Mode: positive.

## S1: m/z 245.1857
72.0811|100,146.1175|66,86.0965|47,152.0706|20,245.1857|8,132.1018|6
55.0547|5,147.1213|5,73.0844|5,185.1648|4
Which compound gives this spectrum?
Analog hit: ValylIsoleucine | CCC(C)C(NC(=O)C(N)C(C)C)C(=O)O | [M+H]+ | delta +14.0157 | +CH2. So [M+H]+ of C12H24N2O3. The formula is firmer than the structure. Observed at 2.3 min.
Peak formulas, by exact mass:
  55.0547: C4H7+
  72.0811: C4H10N+
  86.0965: C5H12N+
  132.1018: C6H14NO2+
  146.1175: C7H16NO2+
  185.1648: C10H21N2O+
  245.1857: precursor

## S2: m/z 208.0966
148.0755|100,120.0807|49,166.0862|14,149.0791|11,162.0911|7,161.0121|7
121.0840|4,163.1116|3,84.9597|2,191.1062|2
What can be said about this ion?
Likely formula C11H13NO3 ([M+H]+, ion C11H14NO3+). Confidence 0.88. Observed at 2.3 min.
Candidates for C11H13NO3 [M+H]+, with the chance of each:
  N-acetylphenylalanine, CC(=O)NC(Cc1ccccc1)C(=O)O 0.27
  none of these 0.73
Peak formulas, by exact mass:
  120.0807: C8H10N+
  148.0755: C9H10NO+
  162.0911: C10H12NO+
  166.0862: C9H12NO2+

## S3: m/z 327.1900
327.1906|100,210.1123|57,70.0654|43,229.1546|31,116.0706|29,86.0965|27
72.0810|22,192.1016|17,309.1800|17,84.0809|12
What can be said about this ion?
Likely formula C16H26N2O5 ([M+H]+, ion C16H27N2O5+). Confidence 0.96. Observed at 1.9 min.
Peak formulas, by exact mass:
  70.0654: C4H8N+
  72.0810: C4H10N+
  84.0809: C5H10N+
  86.0965: C5H12N+
  116.0706: C5H10NO2+
  192.1016: C11H14NO2+
  210.1123: C11H16NO3+
  229.1546: C11H21N2O3+
  309.1800: C16H25N2O4+
  327.1906: precursor

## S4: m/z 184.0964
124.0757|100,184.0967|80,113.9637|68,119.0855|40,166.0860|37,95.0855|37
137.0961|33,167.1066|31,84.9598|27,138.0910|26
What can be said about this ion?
Composition C9H14NO3+; not identified further. Confidence 0.98. Observed at 2.1 min.
Peak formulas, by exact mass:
  95.0855: C7H11+
  124.0757: C7H10NO+
  138.0910: C8H12NO+
  166.0860: C9H12NO2+
  184.0967: precursor

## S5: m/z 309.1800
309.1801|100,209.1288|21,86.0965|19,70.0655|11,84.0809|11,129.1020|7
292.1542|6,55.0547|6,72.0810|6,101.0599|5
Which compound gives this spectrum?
Ion formula probably C16H25N2O4+. Confidence 0.80. Observed at 2.1 min.
Peak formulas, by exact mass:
  55.0547: C4H7+
  70.0655: C4H8N+
  72.0810: C4H10N+
  84.0809: C5H10N+
  86.0965: C5H12N+
  101.0599: C5H9O2+
  129.1020: C6H13N2O+
  209.1288: C11H17N2O2+
  292.1542: C16H22NO4+
  309.1801: precursor

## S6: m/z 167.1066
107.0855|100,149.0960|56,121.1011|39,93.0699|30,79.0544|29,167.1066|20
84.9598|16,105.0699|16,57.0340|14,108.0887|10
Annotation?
Composition C10H15O2+; not identified further. Confidence 1.00. Observed at 2.1 min.
Peak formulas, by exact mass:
  57.0340: C3H5O+
  79.0544: C6H7+
  93.0699: C7H9+
  105.0699: C8H9+
  107.0855: C8H11+
  149.0960: C10H13O+
  167.1066: precursor

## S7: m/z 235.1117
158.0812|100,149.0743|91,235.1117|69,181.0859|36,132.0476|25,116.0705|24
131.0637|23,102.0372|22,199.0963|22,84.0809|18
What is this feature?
Likely formula C9H18N2O3S ([M+H]+, ion C9H19N2O3S+). Confidence 0.90. Observed at 2.0 min.
Peak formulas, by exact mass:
  84.0809: C5H10N+
  102.0372: C4H8NS+
  116.0705: C5H10NO2+
  131.0637: C5H11N2S+
  132.0476: C5H10NOS+
  149.0743: C5H13N2OS+
  158.0812: C7H12NO3+
  235.1117: precursor

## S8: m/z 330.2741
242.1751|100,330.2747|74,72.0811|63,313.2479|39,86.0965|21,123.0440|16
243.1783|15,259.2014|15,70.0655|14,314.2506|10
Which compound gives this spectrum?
Likely formula C17H35N3O3 ([M+H]+, ion C17H36N3O3+). Confidence 0.90. Observed at 1.9 min.
Candidates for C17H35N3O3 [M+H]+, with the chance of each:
  NCCCCNCCCNC(=O)CCCCCCCCC(=O)O (in silico) 0.14
  NCCCNCCCCNC(=O)CCCCCCCCC(=O)O (in silico) 0.07
  none of these 0.79
Peak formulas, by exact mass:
  70.0655: C4H8N+
  72.0811: C4H10N+
  86.0965: C5H12N+
  123.0440: C7H7O2+
  242.1751: C13H24NO3+
  259.2014: C13H27N2O3+
  313.2479: C17H33N2O3+
  330.2747: precursor

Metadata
Sample origin: Rattus norvegicus
MS platform: Q Exactive
Study design: Fecal metabolomics of male Sprague Dawley rats fed a control diet or a prebiotic diet (galactooligosaccharides and polydextrose) over several weeks. Samples were collected at two research sites, alongside environmental and blank controls.
Preparation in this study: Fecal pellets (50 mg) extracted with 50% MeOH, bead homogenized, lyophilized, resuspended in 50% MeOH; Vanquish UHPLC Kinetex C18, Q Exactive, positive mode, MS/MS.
Run details: material: feces
Project: ONR RatStudy
